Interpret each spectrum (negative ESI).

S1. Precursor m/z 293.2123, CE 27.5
(57.0345, 44)
(59.0137, 27) "C2H3O2-"
(113.0974, 139)
(121.1023, 170) "C9H13- (loss of C9H16O3)"
(171.1026, 368) "C9H15O3- (loss of C9H14)"
(185.1177, 25)
(231.2125, 29) "C17H27- (loss of CH2O3)"
(275.2015, 410) "C18H27O2- (loss of H2O)"
(276.2054, 39)
(293.2124, 999) "C18H29O3- (precursor)"
Interpretation: C18H30O3, seen as [M-H]-: FA 18:3;O. (fatty acid). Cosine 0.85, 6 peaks.

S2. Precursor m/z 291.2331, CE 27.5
(58.0060, 80)
(59.0139, 66) "C2H3O2-"
(73.0295, 326) "C3H5O2-"
(84.0217, 98)
(125.0608, 46) "C7H9O2- (loss of C12H22)"
(139.0770, 49) "C8H11O2- (loss of C11H20)"
(261.2224, 48) "C18H29O- (loss of CH2O)"
(263.2385, 101) "C18H31O- (loss of CO)"
(273.2223, 253) "C19H29O- (loss of H2O)"
(291.2327, 999) "C19H31O2- (precursor)"
Interpretation: Likely formula C19H32O2 ([M-H]-, ion C19H31O2-).

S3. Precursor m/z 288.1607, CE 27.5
(93.0347, 18) "C6H5O- (loss of C11H17NO2)"
(108.0456, 58) "C6H6NO- (loss of C11H16O2)"
(109.0298, 45) "C6H5O2- (loss of C11H17NO)"
(134.0249, 384) "C7H4NO2- (loss of C10H18O)"
(135.0331, 84) "C7H5NO2-•"
(136.0405, 386) "C7H6NO2- (loss of C10H16O)"
(137.0252, 21) "C7H5O3- (loss of C10H17N)"
(176.0354, 44) "C9H6NO3- (loss of C8H16)"
(288.1607, 999) "C17H22NO3- (precursor)"
Interpretation: Likely formula C17H23NO3 ([M-H]-, ion C17H22NO3-).

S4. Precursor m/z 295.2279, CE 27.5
(59.0138, 15) "C2H3O2-"
(71.0137, 13) "C3H3O2-"
(113.0973, 15) "C7H13O- (loss of C11H18O2)"
(133.0145, 36)
(171.1026, 141) "C9H15O3- (loss of C9H16)"
(183.1028, 27) "C10H15O3- (loss of C8H16)"
(195.1390, 116) "C12H19O2- (loss of C6H12O)"
(277.2173, 318) "C18H29O2- (loss of H2O)"
(278.2210, 31)
(295.2278, 999) "C18H31O3- (precursor)"
Interpretation: Ion formula C18H31O3-; adduct and structure open. Likely class: Fatty Acyls.

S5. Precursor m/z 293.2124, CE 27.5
(59.0139, 38) "C2H3O2-"
(193.1599, 64) "C13H21O- (loss of C5H8O2)"
(195.1391, 152) "C12H19O2- (loss of C6H10O)"
(220.1470, 100) "C14H20O2-•"
(221.1546, 182) "C14H21O2- (loss of C4H8O)"
(223.1340, 85) "C13H19O3- (loss of C5H10)"
(236.1055, 118)
(256.1325, 37)
(275.2017, 109) "C18H27O2- (loss of H2O)"
(293.2121, 999) "C18H29O3- (precursor)"
Interpretation: Ion formula C18H29O3-; adduct and structure open. Likely class: Fatty Acyls.

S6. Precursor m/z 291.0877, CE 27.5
(59.0138, 101) "C2H3O2-"
(71.0139, 999) "C3H3O2-"
(121.0295, 51) "C7H5O2- (loss of C8H10O4)"
Interpretation: Likely formula C15H16O6 ([M-H]-, ion C15H15O6-).
Possible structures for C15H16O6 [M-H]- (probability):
- C=CC(=O)OC(C)C(OC(=O)C=C)(C(=O)C=C)C(=O)C=C, p=16%
- none of these, p=84%

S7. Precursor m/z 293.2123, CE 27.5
(59.0137, 46) "C2H3O2-"
(121.1025, 418) "C9H13- (loss of C9H16O3)"
(171.1029, 824) "C9H15O3- (loss of C9H14)"
(185.1181, 55) "C10H17O3- (loss of C8H12)"
(231.2114, 54)
(275.2015, 999) "C18H27O2- (loss of H2O)"
(276.2058, 68)
(293.2124, 731) "C18H29O3- (precursor)"
Interpretation: FA 18:3;O, C18H30O3, [M-H]- (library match). Only the carbons, unsaturation and extra oxygens of the chain are known. (fatty acid). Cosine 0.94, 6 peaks.

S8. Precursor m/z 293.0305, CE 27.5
(95.0503, 62)
(105.0347, 205) "C7H5O- (loss of C6H4O7)"
(133.0296, 999) "C8H5O2- (loss of C5H4O6)"
(134.0331, 44)
(177.0194, 361) "C9H5O4- (loss of C4H4O4)"
Interpretation: Likely formula C13H10O8 ([M-H]-, ion C13H9O8-).

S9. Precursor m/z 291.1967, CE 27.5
(59.0138, 43) "C2H3O2-"
(73.0295, 610) "C3H5O2-"
(291.1966, 999) "C18H27O3- (precursor)"
Interpretation: Ion formula C18H27O3-; adduct and structure open.

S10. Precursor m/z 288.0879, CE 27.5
(68.9982, 113) "C3HO2-"
(83.0139, 248) "C4H3O2-"
(101.0245, 111) "C4H5O3- (loss of C11H9NO2)"
(111.0088, 273) "C5H3O3- (loss of C10H11NO2)"
(116.0507, 999) "C8H6N- (loss of C7H8O5)"
(141.0195, 156) "C6H5O4- (loss of C9H9NO)"
(142.0663, 116) "C10H8N- (loss of C5H6O5)"
(204.0665, 126) "C11H10NO3- (loss of C4H4O2)"
(230.0821, 102) "C13H12NO3- (loss of C2H2O2)"
(288.0878, 179) "C15H14NO5- (precursor)"
Interpretation: Likely formula C15H15NO5 ([M-H]-, ion C15H14NO5-). Likely class: Indoles and derivatives.

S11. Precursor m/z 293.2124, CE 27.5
(125.0974, 39) "C8H13O- (loss of C10H16O2)"
(141.1284, 14) "C9H17O- (loss of C9H12O2)"
(183.1392, 20) "C11H19O2- (loss of C7H10O)"
(185.1181, 91) "C10H17O3- (loss of C8H12)"
(197.1178, 19) "C11H17O3- (loss of C7H12)"
(220.1471, 17) "C14H20O2-•"
(221.1549, 44) "C14H21O2- (loss of C4H8O)"
(236.1057, 22)
(275.2019, 19) "C18H27O2- (loss of H2O)"
(293.2123, 999) "C18H29O3- (precursor)"
Interpretation: Ion formula C18H29O3-; adduct and structure open. Likely class: Fatty Acyls.

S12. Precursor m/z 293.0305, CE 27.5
(71.0138, 41) "C3H3O2-"
(95.0503, 56)
(105.0347, 185) "C7H5O- (loss of C6H4O7)"
(133.0296, 999) "C8H5O2- (loss of C5H4O6)"
(177.0195, 315) "C9H5O4- (loss of C4H4O4)"
Interpretation: Likely formula C13H10O8 ([M-H]-, ion C13H9O8-).

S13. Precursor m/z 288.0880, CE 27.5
(68.9982, 111) "C3HO2-"
(83.0139, 228) "C4H3O2-"
(101.0245, 106) "C4H5O3- (loss of C11H9NO2)"
(111.0089, 241) "C5H3O3- (loss of C10H11NO2)"
(116.0507, 999) "C8H6N- (loss of C7H8O5)"
(141.0195, 158) "C6H5O4- (loss of C9H9NO)"
(142.0664, 91) "C10H8N- (loss of C5H6O5)"
(204.0666, 115) "C11H10NO3- (loss of C4H4O2)"
(230.0822, 93) "C13H12NO3- (loss of C2H2O2)"
(288.0879, 160) "C15H14NO5- (precursor)"
Interpretation: Likely formula C15H15NO5 ([M-H]-, ion C15H14NO5-).

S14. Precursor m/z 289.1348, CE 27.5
(116.0507, 999) "C8H6N- (loss of C11H11NO)"
(254.0852, 45)
(255.0926, 170) "C18H11N2- (loss of CH6O)"
(257.1085, 414) "C18H13N2- (loss of CH4O)"
(289.1348, 243) "C19H17N2O- (precursor)"
Interpretation: Likely formula C19H18N2O ([M-H]-, ion C19H17N2O-).

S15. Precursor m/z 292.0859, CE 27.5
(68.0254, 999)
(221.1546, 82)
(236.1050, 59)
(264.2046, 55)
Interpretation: [M-H]- of C14H16ClN3O2: Triadimefon, CC(C)(C)C(=O)C(Oc1ccc(Cl)cc1)n1cncn1.
Possible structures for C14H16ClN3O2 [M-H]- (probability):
- Triadimefon, CC(C)(C)C(=O)C(Oc1ccc(Cl)cc1)n1cncn1, p=97%
- none of these, p=3%

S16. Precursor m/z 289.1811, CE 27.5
(119.0867, 999) "C9H11- (loss of C9H14O3)"
(125.0974, 125) "C8H13O- (loss of C10H12O2)"
(233.1543, 47) "C15H21O2- (loss of C3H4O)"
(271.1706, 53) "C18H23O2- (loss of H2O)"
(289.1810, 686) "C18H25O3- (precursor)"
Interpretation: Ion formula C18H25O3-; adduct and structure open. Likely class: Fatty Acyls.

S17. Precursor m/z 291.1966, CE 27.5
(57.0345, 21) "C3H5O-"
(93.0709, 19) "C7H9- (loss of C11H18O3)"
(97.0658, 26) "C6H9O- (loss of C12H18O2)"
(121.1024, 171) "C9H13- (loss of C9H14O3)"
(125.0973, 91) "C8H13O- (loss of C10H14O2)"
(185.1183, 198) "C10H17O3- (loss of C8H10)"
(197.1183, 47) "C11H17O3- (loss of C7H10)"
(211.1342, 29) "C12H19O3- (loss of C6H8)"
(273.1857, 20) "C18H25O2- (loss of H2O)"
(291.1967, 999) "C18H27O3- (precursor)"
Interpretation: Ion formula C18H27O3-; adduct and structure open. Likely class: Fatty Acyls.

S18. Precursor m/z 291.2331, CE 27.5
(58.0060, 80)
(59.0139, 66) "C2H3O2-"
(73.0295, 326) "C3H5O2-"
(84.0217, 98)
(125.0608, 46) "C7H9O2- (loss of C12H22)"
(139.0770, 49) "C8H11O2- (loss of C11H20)"
(261.2224, 48) "C18H29O- (loss of CH2O)"
(263.2385, 101) "C18H31O- (loss of CO)"
(273.2223, 253) "C19H29O- (loss of H2O)"
(291.2327, 999) "C19H31O2- (precursor)"
Interpretation: Likely formula C19H32O2 ([M-H]-, ion C19H31O2-).

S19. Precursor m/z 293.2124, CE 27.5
(59.0139, 11) "C2H3O2-"
(179.1443, 10) "C12H19O- (loss of C6H10O2)"
(195.1391, 127) "C12H19O2- (loss of C6H10O)"
(196.1454, 26)
(205.1234, 12)
(223.1341, 120) "C13H19O3- (loss of C5H10)"
(228.1371, 15)
(256.1313, 57)
(275.2019, 83) "C18H27O2- (loss of H2O)"
(293.2125, 999) "C18H29O3- (precursor)"
Interpretation: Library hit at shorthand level: FA 18:3;O | C18H30O3 | [M-H]-. (fatty acid). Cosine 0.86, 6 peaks.

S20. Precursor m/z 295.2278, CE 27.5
(59.0139, 58) "C2H3O2-"
(71.0139, 24)
(115.0040, 44)
(133.0144, 109)
(155.1442, 24)
(171.1029, 380) "C9H15O3- (loss of C9H16)"
(195.1390, 22)
(277.2173, 505) "C18H29O2- (loss of H2O)"
(278.2211, 39)
(295.2279, 999) "C18H31O3- (precursor)"
Interpretation: C18H32O3, seen as [M-H]-: FA 18:2;O. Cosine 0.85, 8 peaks.

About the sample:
Source given for the study: Raphanus sativus
MS platform: Q Exactive
Study: Reference metabolome of Raphanus sativus, several tissues, redundant spectra removed
